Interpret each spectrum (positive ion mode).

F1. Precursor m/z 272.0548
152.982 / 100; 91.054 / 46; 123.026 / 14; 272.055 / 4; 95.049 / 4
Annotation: The ion is best explained as C15H14NS2+. tR 11.0 min.
Fragment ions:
272.055 = C15H14NS2+ precursor
152.982 = C7H5S2+
123.026 = C7H7S+
91.054 = C7H7+

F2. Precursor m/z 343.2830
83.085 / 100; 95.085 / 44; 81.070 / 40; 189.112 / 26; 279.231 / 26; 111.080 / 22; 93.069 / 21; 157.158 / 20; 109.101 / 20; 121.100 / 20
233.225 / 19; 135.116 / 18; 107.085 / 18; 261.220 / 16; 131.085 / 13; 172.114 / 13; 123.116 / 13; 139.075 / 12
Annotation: Likely formula C20H38O4 ([M+H]+, ion C20H39O4+). Estimated probability 0.99. tR 11.1 min.
Fragment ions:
279.231 = C18H31O2+ loss of C2H8O2
261.220 = C18H29O+ loss of C2H10O3
233.225 = C17H29+
189.112 = C9H17O4+
157.158 = C10H21O+
139.075 = C8H11O2+
135.116 = C10H15+
131.085 = C10H11+
123.116 = C9H15+
121.100 = C9H13+
111.080 = C7H11O+
109.101 = C8H13+
107.085 = C8H11+
95.085 = C7H11+
93.069 = C7H9+
83.085 = C6H11+
81.070 = C6H9+

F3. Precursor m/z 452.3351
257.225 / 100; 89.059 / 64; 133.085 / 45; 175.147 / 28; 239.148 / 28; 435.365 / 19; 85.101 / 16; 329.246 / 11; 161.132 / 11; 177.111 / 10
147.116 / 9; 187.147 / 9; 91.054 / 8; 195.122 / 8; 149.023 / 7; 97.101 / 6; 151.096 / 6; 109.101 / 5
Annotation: Likely formula C26H42O5 ([M+NH4]+, ion C26H46NO5+). Class: Prenol lipids. Estimated probability 0.93. tR 11.1 min.
Fragment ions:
257.225 = C19H29+
195.122 = C8H19O5+
187.147 = C14H19+
175.147 = C13H19+
161.132 = C12H17+
151.096 = C6H15O4+
149.023 = C8H5O3+
147.116 = C11H15+
109.101 = C8H13+
97.101 = C7H13+
91.054 = C7H7+
85.101 = C6H13+
Structure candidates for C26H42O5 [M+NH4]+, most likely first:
CC(C)C1=CC2=C(CC1)C1(C)CCCC(C)(C(=O)OCCOCCOCCO)C1CC2 (39%)
C=CC1(C)CCC2C(=CCC3C(C)(C(=O)OCCOCCOCCO)CCCC23C)C1 (17%)
none of these (44%)

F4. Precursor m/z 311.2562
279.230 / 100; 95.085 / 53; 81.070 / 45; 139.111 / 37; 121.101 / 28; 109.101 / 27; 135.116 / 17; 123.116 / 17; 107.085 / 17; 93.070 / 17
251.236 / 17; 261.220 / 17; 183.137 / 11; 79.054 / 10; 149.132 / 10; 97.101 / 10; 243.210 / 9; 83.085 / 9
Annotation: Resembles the [M+H]+ spectrum of FA 18:2;O (m/z 297.2424); the precursor differs by +CH2. So [M+H]+ of C19H34O3. The link is tentative. tR 11.1 min.
Fragment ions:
279.230 = C18H31O2+ loss of CH4O
261.220 = C18H29O+ loss of CH6O2
251.236 = C17H31O+ loss of C2H4O2
243.210 = C18H27+ loss of CH8O3
149.132 = C11H17+
139.111 = C9H15O+
135.116 = C10H15+
123.116 = C9H15+
121.101 = C9H13+
109.101 = C8H13+
107.085 = C8H11+
97.101 = C7H13+
95.085 = C7H11+
93.070 = C7H9+
83.085 = C6H11+
81.070 = C6H9+
79.054 = C6H7+

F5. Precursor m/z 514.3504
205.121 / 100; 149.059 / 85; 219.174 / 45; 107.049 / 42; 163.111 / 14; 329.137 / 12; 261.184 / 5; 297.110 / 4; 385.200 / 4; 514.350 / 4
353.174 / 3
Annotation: Composition C31H48NO5+; not identified further. Estimated probability 0.95. tR 11.1 min.
Fragment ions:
514.350 = C31H48NO5+ precursor
385.200 = C23H29O5+
329.137 = C19H21O5+
261.184 = C17H25O2+
219.174 = C15H23O+
205.121 = C13H17O2+
163.111 = C11H15O+
149.059 = C9H9O2+
107.049 = C7H7O+

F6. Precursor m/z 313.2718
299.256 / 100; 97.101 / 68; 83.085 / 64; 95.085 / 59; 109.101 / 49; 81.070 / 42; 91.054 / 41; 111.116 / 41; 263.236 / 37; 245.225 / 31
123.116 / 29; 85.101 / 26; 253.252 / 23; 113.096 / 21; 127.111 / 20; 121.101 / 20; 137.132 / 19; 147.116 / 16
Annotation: Composition C19H37O3+; not identified further. Class: Fatty Acyls. Estimated probability 1.00. tR 11.2 min.
Fragment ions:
299.256 = C18H35O3+ loss of CH2
263.236 = C18H31O+ loss of CH6O2
253.252 = C17H33O+ loss of C2H4O2
245.225 = C18H29+ loss of CH8O3
147.116 = C11H15+
137.132 = C10H17+
127.111 = C8H15O+
123.116 = C9H15+
121.101 = C9H13+
113.096 = C7H13O+
111.116 = C8H15+
109.101 = C8H13+
97.101 = C7H13+
95.085 = C7H11+
91.054 = C7H7+
85.101 = C6H13+
83.085 = C6H11+
81.070 = C6H9+

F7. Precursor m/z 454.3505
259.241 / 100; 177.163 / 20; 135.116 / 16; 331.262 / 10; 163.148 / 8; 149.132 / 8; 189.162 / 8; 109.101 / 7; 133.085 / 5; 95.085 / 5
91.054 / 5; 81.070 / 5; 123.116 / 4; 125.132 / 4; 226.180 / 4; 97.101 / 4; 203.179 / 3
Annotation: Likely formula C26H44O5 ([M+NH4]+, ion C26H48NO5+). Class: Prenol lipids. Estimated probability 0.96. tR 11.3 min.
Fragment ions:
259.241 = C19H31+
189.162 = C14H21+
177.163 = C13H21+
163.148 = C12H19+
149.132 = C11H17+
135.116 = C10H15+
125.132 = C9H17+
123.116 = C9H15+
109.101 = C8H13+
95.085 = C7H11+
91.054 = C7H7+
81.070 = C6H9+
Structure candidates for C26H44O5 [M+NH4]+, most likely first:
CC(C)C1=CC2CCC3C(C)(C(=O)OCCOCCOCCO)CCCC3(C)C2CC1 (in silico) (12%)
none of these (88%)

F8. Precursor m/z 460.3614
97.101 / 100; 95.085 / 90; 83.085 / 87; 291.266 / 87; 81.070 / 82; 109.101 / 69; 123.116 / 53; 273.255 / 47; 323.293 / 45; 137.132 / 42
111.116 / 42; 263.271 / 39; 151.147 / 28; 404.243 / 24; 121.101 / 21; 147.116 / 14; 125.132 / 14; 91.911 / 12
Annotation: Likely formula C25H46O6 ([M+NH4]+, ion C25H50NO6+). Class: Fatty Acyls. Estimated probability 0.98. tR 11.3 min.
Fragment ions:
323.293 = C21H39O2+
263.271 = C19H35+
151.147 = C11H19+
147.116 = C11H15+
137.132 = C10H17+
125.132 = C9H17+
123.116 = C9H15+
121.101 = C9H13+
111.116 = C8H15+
109.101 = C8H13+
97.101 = C7H13+
95.085 = C7H11+
83.085 = C6H11+
81.070 = C6H9+

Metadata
Source given for the study: environmental samples
Instrument: Q Exactive
Preparation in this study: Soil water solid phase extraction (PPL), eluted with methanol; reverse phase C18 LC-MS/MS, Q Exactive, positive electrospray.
Sample: method: C18 reverse phase, positive mode, Q Exactive; extract: solid phase extraction (PPL), methanol; material: soil dissolved organic matter
Dataset: Soil DOM
